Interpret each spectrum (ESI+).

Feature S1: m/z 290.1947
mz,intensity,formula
255.1576,24,C14H23O4+ loss of H2O + NH3
241.1420,100,C13H21O4+ loss of CH7NO
223.1316,43,C13H19O3+ loss of CH9NO2
205.1212,17,C13H17O2+ loss of CH11NO3
195.1369,31,C12H19O2+ loss of C2H9NO3
187.1105,5,C13H15O+
177.1264,10,C12H17O+
167.1421,23,C11H19O+
163.1107,7,C11H15O+
159.1159,7,C12H15+
149.1317,5,C11H17+
145.1005,7,C11H13+
135.1159,5,C10H15+
123.1161,5,C9H15+
115.0382,4,C5H7O3+
111.0434,19,C6H7O2+
81.0694,7,C6H9+
69.0333,4,C4H5O+
ID: The ion is C14H28NO5+. Estimated probability 1.00. RT 7.3 min.

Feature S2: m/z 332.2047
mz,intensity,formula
283.1523,7,C15H23O5+ loss of CH7NO
265.1420,42,C15H21O4+ loss of CH9NO2
251.1263,40,C14H19O4+ loss of C2H11NO2
233.1158,100,C14H17O3+ loss of C2H13NO3
223.1312,6,C13H19O3+
215.1055,20,C14H15O2+
205.1212,43,C13H17O2+
187.1107,18,C13H15O+
169.1212,7,C10H17O2+
169.0999,6,C13H13+
159.1158,6,C12H15+
151.1108,13,C10H15O+
137.0953,9,C9H13O+
133.1004,5,C10H13+
129.0539,5,C6H9O3+
115.0382,9,C5H7O3+
109.1006,6,C8H13+
107.0849,8,C8H11+
ID: Ion C16H30NO6+, likely [M+NH4]+ of C16H26O6; structure open. Estimated probability 0.99. RT 7.2 min.

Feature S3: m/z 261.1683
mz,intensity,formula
229.1421,6,C12H21O4+ loss of CH4O
215.1265,7,C11H19O4+ loss of C2H6O
211.1315,26,C12H19O3+ loss of CH6O2
201.0898,5,
197.1161,6,C11H17O3+ loss of C2H8O2
183.1369,12,C11H19O2+ loss of C2H6O3
179.1056,100,C11H15O2+ loss of C2H10O3
161.0951,36,C11H13O+
151.1109,46,C10H15O+
143.0848,6,C11H11+
133.1004,85,C10H13+
119.0849,6,C9H11+
109.1005,10,C8H13+
107.0849,6,C8H11+
105.0693,5,C8H9+
93.0693,4,C7H9+
91.0537,9,C7H7+
67.0539,4,C5H7+
ID: Ion C13H25O5+, likely [M+H]+ of C13H24O5; structure open. Estimated probability 1.00. RT 7.4 min.

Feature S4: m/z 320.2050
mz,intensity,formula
303.1573,7,
271.1527,10,C14H23O5+ loss of CH7NO
239.1259,8,C13H19O4+ loss of C2H11NO2
228.2306,31,
228.1950,28,C13H26NO2+ loss of C2H4O4
221.1162,7,C13H17O3+ loss of C2H13NO3
189.0900,20,C12H13O2+
175.0957,22,C8H15O4+
161.0951,11,C11H13O+
157.0852,7,C8H13O3+
143.0696,17,C7H11O3+
131.0696,23,C6H11O3+
125.0590,10,C7H9O2+
111.0798,16,C7H11O+
91.0537,100,C7H7+
71.0488,11,C4H7O+
69.0695,7,C5H9+
58.0651,32,
ID: The ion is C15H30NO6+. Estimated probability 0.97. RT 7.3 min.

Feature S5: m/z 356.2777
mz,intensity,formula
356.2781,100,precursor
339.1792,3,
339.1413,2,
321.1680,4,
307.1530,3,
307.1166,2,
289.1419,2,
261.1470,2,
219.0995,2,
217.1417,2,
140.1427,11,C9H18N+
123.1161,22,C9H15+
95.0851,3,
87.0435,2,
84.0803,6,C5H10N+
81.0695,9,C6H9+
67.0540,2,
58.0651,79,C3H8N+
ID: Ion C20H38NO4+, likely [M+H]+ of C20H37NO4; structure open. Likely class: Fatty Acyls. Estimated probability 0.96. RT 7.4 min.

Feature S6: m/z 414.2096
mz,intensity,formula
397.1853,55,
379.1726,80,C20H27O7+ loss of H2O + NH3
365.1578,100,C19H25O7+ loss of CH7NO
365.1192,33,
361.1617,35,C20H25O6+ loss of 2 H2O + NH3
351.1780,33,C19H27O6+ loss of CH5NO2
347.1468,76,C19H23O6+ loss of CH9NO2
337.1624,47,C18H25O6+ loss of C2H7NO2
333.1310,44,C18H21O6+ loss of C2H11NO2
319.1522,59,C18H23O5+ loss of C2H9NO3
315.1205,39,C18H19O5+ loss of C2H13NO3
305.1367,54,C17H21O5+
301.1412,38,C18H21O4+
291.1216,33,
287.1260,71,C17H19O4+
273.1484,35,
259.1318,46,
245.1154,36,
ID: Ion C20H32NO8+, likely [M+NH4]+ of C20H28O8; structure open. Estimated probability 0.96. RT 7.2 min.

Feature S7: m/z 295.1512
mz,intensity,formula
295.1509,100,precursor
277.1451,7,
263.1267,21,C15H19O4+ loss of CH4O
245.1161,7,C15H17O3+ loss of CH6O2
235.1303,15,
235.0940,7,
231.1000,8,C14H15O3+ loss of C2H8O2
221.1148,8,
217.1212,11,C14H17O2+ loss of C2H6O3
203.1054,15,C13H15O2+ loss of C3H8O3
203.0695,6,
189.0901,11,C12H13O2+
175.1106,11,C12H15O+
175.0742,7,C11H11O2+
161.0951,7,C11H13O+
157.1001,7,C12H13+
145.1003,8,C11H13+
119.0849,6,C9H11+
ID: The ion is C16H23O5+. Estimated probability 1.00. RT 7.3 min.

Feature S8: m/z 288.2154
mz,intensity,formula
271.1888,38,C15H27O4+ loss of NH3
253.1785,74,C15H25O3+ loss of H2O + NH3
235.1679,50,C15H23O2+ loss of 2 H2O + NH3
225.1837,38,C14H25O2+ loss of CH5NO2
217.1575,44,C15H21O+ loss of H9NO3
207.1731,31,C14H23O+ loss of CH7NO3
189.1628,56,C14H21+ loss of CH9NO4
165.1630,21,C12H21+
149.1317,100,C11H17+
143.0698,17,C7H11O3+
125.1318,22,C9H17+
119.0849,20,C9H11+
115.0748,16,C6H11O2+
109.1006,81,C8H13+
107.0849,16,C8H11+
95.0849,26,C7H11+
83.0851,18,C6H11+
69.0695,17,C5H9+
ID: Ion C15H30NO4+, likely [M+NH4]+ of C15H26O4; structure open. Estimated probability 0.98. RT 7.1 min.

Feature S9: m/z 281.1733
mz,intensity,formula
281.1714,49,precursor
263.1625,41,C16H23O3+ loss of H2O
249.1470,31,C15H21O3+ loss of CH4O
249.1106,24,
231.1366,43,C15H19O2+ loss of CH6O2
227.1417,20,C16H19O+ loss of 3 H2O
221.1146,36,
203.1419,100,C14H19O+ loss of C2H6O3
203.1057,29,C13H15O2+ loss of C3H10O2
189.1263,19,C13H17O+ loss of C3H8O3
189.0901,32,
185.1314,25,C14H17+ loss of C2H8O4
175.1107,19,C12H15O+
161.0951,30,C11H13O+
151.0746,21,C9H11O2+
133.1005,24,C10H13+
123.0798,27,C8H11O+
119.0849,21,C9H11+
ID: The ion is C16H25O4+. Estimated probability 1.00. RT 7.3 min.

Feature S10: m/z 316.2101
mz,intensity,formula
299.1839,10,C16H27O5+ loss of NH3
281.1730,37,C16H25O4+ loss of H2O + NH3
267.1576,25,C15H23O4+ loss of CH7NO
263.1625,15,C16H23O3+ loss of 2 H2O + NH3
249.1471,100,C15H21O3+ loss of CH9NO2
231.1367,61,C15H19O2+ loss of CH11NO3
221.1523,25,C14H21O2+ loss of C2H9NO3
209.1160,15,
203.1419,30,C14H19O+
189.1265,14,C13H17O+
185.1314,11,C14H17+
177.0901,23,
175.1107,14,
165.0901,8,C10H13O2+
113.0590,11,C6H9O2+
109.0642,69,C7H9O+
95.0485,9,C6H7O+
88.0751,9,
ID: Ion C16H30NO5+, likely [M+NH4]+ of C16H26O5; structure open. Estimated probability 0.99. RT 7.3 min.

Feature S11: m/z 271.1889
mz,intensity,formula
253.1786,19,C15H25O3+ loss of H2O
235.1678,19,C15H23O2+ loss of 2 H2O
221.1160,14,
217.1574,28,C15H21O+ loss of 3 H2O
207.1731,14,C14H23O+ loss of CH2O2 + H2O
193.1212,15,C12H17O2+ loss of C3H10O2
189.1627,34,C14H21+ loss of CH6O4
189.0902,13,
161.0951,17,
149.1316,100,C11H17+
133.1003,17,C10H13+
119.0848,27,C9H11+
115.0748,16,C6H11O2+
109.1006,79,C8H13+
107.0849,18,C8H11+
95.0849,20,C7H11+
83.0850,15,C6H11+
69.0695,17,C5H9+
ID: The ion is C15H27O4+. Estimated probability 1.00. RT 7.2 min.

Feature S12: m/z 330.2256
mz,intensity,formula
295.1888,26,C17H27O4+ loss of H2O + NH3
295.1528,18,
281.1370,22,
277.1785,32,C17H25O3+ loss of 2 H2O + NH3
263.1628,100,C16H23O3+ loss of CH9NO2
263.1268,25,
245.1522,60,C16H21O2+ loss of CH11NO3
235.1674,17,C15H23O2+ loss of C2H9NO3
235.1313,19,C14H19O3+ loss of C3H13NO2
217.1573,21,C15H21O+
203.1419,19,C14H19O+
203.1057,19,
199.1474,17,C15H19+
169.0854,15,C9H13O3+
111.0434,13,C6H7O2+
99.0434,24,C5H7O2+
95.0849,31,C7H11+
95.0486,18,C6H7O+
ID: Ion C17H32NO5+, likely [M+NH4]+ of C17H28O5; structure open. Estimated probability 0.99. RT 7.3 min.

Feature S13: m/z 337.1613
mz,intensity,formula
337.1615,100,precursor
319.1532,8,
305.1378,11,
287.1270,9,C17H19O4+ loss of CH6O2
277.1432,11,
259.1315,14,C16H19O3+ loss of C2H6O3
245.1154,10,C15H17O3+ loss of C3H8O3
241.1215,7,C16H17O2+ loss of C2H8O4
231.1365,10,C15H19O2+
231.1004,7,C14H15O3+
227.1054,7,C15H15O2+
217.1208,12,C14H17O2+
217.0845,7,C13H13O3+
203.1051,8,C13H15O2+
199.1107,8,C14H15O+
171.1158,7,C13H15+
161.0951,6,C11H13O+
59.0491,9,C3H7O+
ID: The ion is C18H25O6+. Estimated probability 1.00. RT 7.4 min.

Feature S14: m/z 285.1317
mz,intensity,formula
271.0698,13,
253.1054,92,C13H17O5+ loss of CH4O
243.0756,17,
239.0887,17,
235.1310,11,
225.1102,100,C12H17O4+ loss of C2H4O2
221.0796,34,C12H13O4+ loss of C2H8O2
207.1366,11,C13H19O2+ loss of CH2O4
207.1004,12,C12H15O3+ loss of C2H6O3
193.1212,15,C12H17O2+ loss of C2H4O4
193.0850,44,C11H13O3+ loss of C3H8O3
179.0692,92,C10H11O3+
175.0745,13,C11H11O2+
165.0901,18,C10H13O2+
151.0745,20,C9H11O2+
149.0953,11,C10H13O+
147.0795,16,C10H11O+
105.0693,12,C8H9+
ID: Ion C14H21O6+, likely [M+H]+ of C14H20O6; structure open. Estimated probability 0.96. RT 7.4 min.

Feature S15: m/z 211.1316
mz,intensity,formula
211.1317,47,precursor
193.1213,13,C12H17O2+ loss of H2O
179.1056,58,C11H15O2+ loss of CH4O
161.0951,32,C11H13O+ loss of CH6O2
151.1109,100,C10H15O+ loss of C2H4O2
151.0748,13,C9H11O2+ loss of C3H8O
137.0953,23,C9H13O+ loss of C3H6O2
135.1160,18,C10H15+ loss of C2H4O3
133.1004,66,C10H13+ loss of C2H6O3
123.1161,13,C9H15+ loss of C3H4O3
119.0848,36,C9H11+ loss of C3H8O3
109.1006,20,C8H13+
109.0642,38,C7H9O+
107.0849,16,C8H11+
105.0693,14,C8H9+
95.0849,14,C7H11+
93.0693,13,C7H9+
81.0694,13,C6H9+
ID: The ion is C12H19O3+. Estimated probability 1.00. RT 7.4 min.

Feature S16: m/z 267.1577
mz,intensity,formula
267.1571,75,precursor
249.1469,27,C15H21O3+ loss of H2O
235.1315,76,C14H19O3+ loss of CH4O
235.0960,13,
217.1210,43,C14H17O2+ loss of CH6O2
207.1367,100,C13H19O2+ loss of C2H4O2
207.1007,19,C12H15O3+ loss of C3H8O
193.1213,26,C12H17O2+ loss of C3H6O2
189.1264,36,C13H17O+ loss of C2H6O3
175.1106,12,C12H15O+ loss of C3H8O3
165.0901,44,C10H13O2+
151.1109,12,C10H15O+
123.0796,13,C8H11O+
119.0848,12,C9H11+
97.0642,25,C6H9O+
95.0849,12,C7H11+
95.0486,29,C6H7O+
93.0693,13,C7H9+
ID: The ion is C15H23O4+. Estimated probability 1.00. RT 7.2 min.

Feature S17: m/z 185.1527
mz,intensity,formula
185.1527,54,precursor
167.1421,43,C11H19O+ loss of H2O
149.1317,35,C11H17+ loss of 2 H2O
125.0954,21,C8H13O+ loss of C3H8O
123.1161,18,C9H15+ loss of C2H6O2
121.1005,17,C9H13+ loss of C2H8O2
111.0799,18,C7H11O+ loss of C4H10O
109.1006,98,C8H13+ loss of C3H8O2
107.0849,38,C8H11+ loss of C3H10O2
95.0850,66,C7H11+ loss of C4H10O2
93.0694,31,C7H9+ loss of C4H12O2
85.0643,50,C5H9O+
83.0850,18,C6H11+
81.0694,27,C6H9+
71.0488,37,C4H7O+
69.0696,26,C5H9+
67.0540,51,C5H7+
57.0335,100,C3H5O+
ID: Ion C11H21O2+, likely [M+H]+ of C11H20O2; structure open. Estimated probability 0.91. RT 7.1 min.

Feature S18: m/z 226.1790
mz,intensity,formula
226.1787,100,precursor
208.1684,39,C13H22NO+ loss of H2O
198.1842,3,C12H24NO+ loss of CO
195.1007,2,
180.1737,14,C12H22N+ loss of CH2O2
166.1212,4,C10H16NO+ loss of C3H8O
163.1471,3,C12H19+ loss of CH5NO2
152.0778,2,
138.0904,3,C8H12NO+ loss of C5H12O
121.1005,2,C9H13+
110.0959,2,C7H12N+
107.0849,2,C8H11+
97.1007,1,
96.0884,2,
95.0850,4,C7H11+
83.0850,3,C6H11+
81.0694,3,C6H9+
69.0696,2,
ID: The ion is C13H24NO2+. Estimated probability 0.99. RT 7.1 min.

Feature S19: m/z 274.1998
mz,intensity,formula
239.1627,41,C14H23O3+ loss of H2O + NH3
225.1471,67,C13H21O3+ loss of CH7NO
211.1680,15,C13H23O2+ loss of CH5NO2
207.1368,42,C13H19O2+ loss of CH9NO2
189.1263,13,C13H17O+ loss of CH11NO3
175.0955,16,C8H15O4+ loss of C6H13N
165.1265,17,C11H17O+
163.1471,29,C12H19+
161.1315,100,C12H17+
161.0800,12,C7H13O4+
147.0643,13,C6H11O4+
143.0695,29,C7H11O3+
129.0539,32,C6H9O3+
123.0797,47,C8H11O+
121.1004,22,C9H13+
111.0434,24,C6H7O2+
95.0850,53,C7H11+
81.0694,24,C6H9+
ID: The ion is C14H28NO4+. Estimated probability 1.00. RT 7.1 min.

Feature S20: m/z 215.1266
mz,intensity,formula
197.1161,87,C11H17O3+ loss of H2O
183.1006,17,C10H15O3+ loss of CH4O
179.1056,13,C11H15O2+ loss of 2 H2O
173.1164,17,C9H17O3+ loss of C2H2O
169.1212,9,C10H17O2+ loss of CH2O2
165.0900,35,C10H13O2+ loss of CH6O2
155.1056,17,C9H15O2+ loss of C2H4O2
147.0795,13,C10H11O+ loss of CH8O3
137.0954,100,C9H13O+ loss of C2H6O3
123.0797,17,C8H11O+ loss of C3H8O3
119.0848,86,C9H11+ loss of C2H8O4
109.1006,68,C8H13+
105.0693,15,C8H9+
95.0849,53,C7H11+
95.0485,7,C6H7O+
93.0694,15,C7H9+
81.0694,7,C6H9+
67.0540,12,C5H7+
ID: The ion is C11H19O4+. Estimated probability 1.00. RT 7.1 min.

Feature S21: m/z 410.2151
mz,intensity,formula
410.2190,37,precursor
393.1913,81,
393.1493,35,
392.2150,42,
375.1783,100,C21H27O6+ loss of H2O + NH3
361.1629,77,C20H25O6+ loss of CH7NO
361.1250,31,
357.1669,34,C21H25O5+ loss of 2 H2O + NH3
347.1840,42,C20H27O5+ loss of CH5NO2
343.1526,57,C20H23O5+ loss of CH9NO2
333.1682,46,C19H25O5+ loss of C2H7NO2
333.1307,33,C18H21O6+ loss of C3H11NO
329.1733,37,C20H25O4+ loss of CH7NO3
329.1360,43,C19H21O5+ loss of C2H11NO2
315.1575,67,C19H23O4+ loss of C2H9NO3
301.1420,34,C18H21O4+
297.1468,36,C19H21O3+
283.1313,33,C18H19O3+
ID: Ion C21H32NO7+, likely [M+NH4]+ of C21H28O7; structure open. Estimated probability 0.96. RT 7.4 min.

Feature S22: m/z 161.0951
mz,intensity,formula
161.0951,100,precursor
143.0847,19,C11H11+ loss of H2O
138.0332,2,
133.1004,22,C10H13+ loss of CO
133.0641,4,C9H9O+ loss of C2H4
131.0848,4,C10H11+ loss of CH2O
128.0614,5,C10H8+•
119.0848,22,C9H11+ loss of C2H2O
117.0692,14,C9H9+ loss of C2H4O
107.0484,4,C7H7O+ loss of C4H6
105.0693,23,C8H9+ loss of C3H4O
105.0330,3,C7H5O+ loss of C4H8
95.0486,2,C6H7O+ loss of C5H6
93.0693,3,C7H9+ loss of C4H4O
91.0537,23,C7H7+ loss of C4H6O
79.0537,3,C6H7+ loss of C5H6O
67.0540,4,C5H7+ loss of C6H6O
55.0178,1,C3H3O+
ID: The ion is C11H13O+. Estimated probability 1.00. RT 7.3 min.

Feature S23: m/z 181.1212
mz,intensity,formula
181.1212,100,precursor
163.1107,15,C11H15O+ loss of H2O
149.0953,10,C10H13O+ loss of CH4O
145.1004,4,C11H13+ loss of 2 H2O
139.0746,4,C8H11O2+ loss of C3H6
135.1161,18,C10H15+ loss of CH2O2
131.0848,13,C10H11+ loss of CH6O2
125.0590,2,C7H9O2+ loss of C4H8
123.0797,2,C8H11O+ loss of C3H6O
121.1004,15,C9H13+ loss of C2H4O2
121.0641,2,C8H9O+ loss of C3H8O
119.0848,3,C9H11+ loss of C2H6O2
107.0849,28,C8H11+ loss of C3H6O2
95.0850,5,C7H11+ loss of C4H6O2
93.0694,6,C7H9+ loss of C4H8O2
81.0694,2,C6H9+
79.0537,4,C6H7+
67.0540,3,C5H7+
ID: The ion is C11H17O2+. Likely class: Benzofurans. Estimated probability 1.00. RT 7.2 min.

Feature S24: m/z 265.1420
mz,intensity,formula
265.1415,45,precursor
251.1263,5,C14H19O4+ loss of CH2
247.1678,5,
247.1314,6,C15H19O3+ loss of H2O
233.1158,100,C14H17O3+ loss of CH4O
215.1054,20,C14H15O2+ loss of CH6O2
205.1212,67,C13H17O2+ loss of C2H4O2
205.0869,5,
191.1055,8,C12H15O2+ loss of C3H6O2
187.1107,18,C13H15O+ loss of C2H6O3
173.0951,5,C12H13O+ loss of C3H8O3
159.1159,7,C12H15+
149.0589,53,C9H9O2+
145.1004,6,C11H13+
139.0746,5,C8H11O2+
137.0591,5,C8H9O2+
125.0590,19,C7H9O2+
81.0694,13,C6H9+
ID: The ion is C15H21O4+. Estimated probability 1.00. RT 7.3 min.

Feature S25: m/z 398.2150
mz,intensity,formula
381.1914,79,
363.1781,92,C20H27O6+ loss of H2O + NH3
363.1397,52,
349.1630,100,C19H25O6+ loss of CH7NO
349.1256,74,
345.1672,46,C20H25O5+ loss of 2 H2O + NH3
335.1840,58,C19H27O5+ loss of CH5NO2
331.1522,97,C19H23O5+ loss of CH9NO2
321.1686,50,C18H25O5+ loss of C2H7NO2
321.1311,70,C17H21O6+ loss of C3H11NO
303.1575,79,C18H23O4+ loss of C2H9NO3
303.1212,48,C17H19O5+ loss of C3H13NO2
289.1414,42,C17H21O4+
285.1468,42,C18H21O3+
261.1115,40,
243.1364,45,
243.1005,39,
229.1208,41,
ID: Ion C20H32NO7+, likely [M+NH4]+ of C20H28O7; structure open. Estimated probability 0.99. RT 7.3 min.

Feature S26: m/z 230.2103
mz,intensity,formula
212.1997,34,C13H26NO+ loss of H2O
195.1734,62,C13H23O+ loss of H2O + NH3
177.1628,100,C13H21+ loss of 2 H2O + NH3
170.1250,31,
139.1110,19,
135.1161,31,C10H15+ loss of C3H13NO2
125.0954,22,C8H13O+
121.1005,45,C9H13+
111.1162,22,C8H15+
111.0798,21,C7H11O+
107.0850,24,C8H11+
97.1007,54,C7H13+
97.0643,20,C6H9O+
95.0850,45,C7H11+
83.0850,49,C6H11+
81.0695,35,C6H9+
69.0696,50,C5H9+
57.0699,23,C4H9+
ID: The ion is C13H28NO2+. Likely class: Fatty Acyls. Estimated probability 0.99. RT 7.1 min.

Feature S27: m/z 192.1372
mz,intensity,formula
192.1371,100,precursor
175.1106,3,
165.0901,5,
147.1160,5,C11H15+ loss of CH3NO
147.0796,14,C10H11O+ loss of C2H7N
133.1003,5,C10H13+ loss of C2H5NO
133.0638,3,
128.0184,2,
120.0515,3,
119.0848,7,C9H11+ loss of C3H7NO
119.0485,97,C8H7O+ loss of C4H11N
109.1005,2,
105.0694,4,C8H9+ loss of C4H9NO
100.0751,6,C5H10NO+ loss of C7H8
93.0692,2,
91.0538,3,
72.0440,2,
57.0698,3,
ID: The ion is C12H18NO+. Likely class: Benzene and substituted derivatives. Estimated probability 1.00. RT 7.3 min.

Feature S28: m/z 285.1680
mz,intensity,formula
253.1420,73,C14H21O4+ loss of CH4O
235.1315,100,C14H19O3+ loss of CH6O2
225.1456,14,
217.1211,54,C14H17O2+ loss of CH8O3
207.1368,80,C13H19O2+ loss of C2H6O3
199.1107,17,C14H15O+ loss of CH10O4
193.0848,14,
189.1263,41,C13H17O+ loss of C2H8O4
171.1158,25,C13H15+
157.1003,14,C12H13+
151.0745,26,C9H11O2+
143.0694,17,C7H11O3+
137.0590,14,C8H9O2+
135.1161,21,C10H15+
125.0590,15,C7H9O2+
111.0798,31,C7H11O+
111.0433,24,C6H7O2+
97.0642,17,C6H9O+
ID: Ion C15H25O5+, likely [M+H]+ of C15H24O5; structure open. Estimated probability 0.97. RT 7.2 min.

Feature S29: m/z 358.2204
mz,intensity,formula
341.1575,13,
323.1839,12,C18H27O5+ loss of H2O + NH3
323.1469,12,
309.1680,35,C17H25O5+ loss of CH7NO
309.1313,19,
305.1729,10,C18H25O4+ loss of 2 H2O + NH3
295.1523,9,C16H23O5+ loss of C2H9NO
291.1571,100,C17H23O4+ loss of CH9NO2
291.1221,12,
281.1368,12,C15H21O5+ loss of C3H11NO
273.1470,39,C17H21O3+ loss of CH11NO3
263.1263,13,C15H19O4+ loss of C3H13NO2
255.1373,12,C17H19O2+
245.1520,18,C16H21O2+
231.1365,19,C15H19O2+
231.1010,9,
203.1055,9,
189.0897,11,C12H13O2+
ID: Ion C18H32NO6+, likely [M+NH4]+ of C18H28O6; structure open. Estimated probability 0.98. RT 7.1 min.

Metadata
Source given for the study: environmental samples
Study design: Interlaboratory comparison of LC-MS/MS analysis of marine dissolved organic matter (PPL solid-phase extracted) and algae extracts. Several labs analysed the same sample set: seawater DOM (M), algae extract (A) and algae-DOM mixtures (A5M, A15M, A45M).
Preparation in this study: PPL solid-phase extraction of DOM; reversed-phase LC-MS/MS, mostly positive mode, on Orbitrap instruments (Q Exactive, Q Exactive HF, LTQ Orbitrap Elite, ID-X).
Material: algae extract 15% in marine DOM
Method: laboratory 30
Extract: PPL solid-phase extraction
Dataset: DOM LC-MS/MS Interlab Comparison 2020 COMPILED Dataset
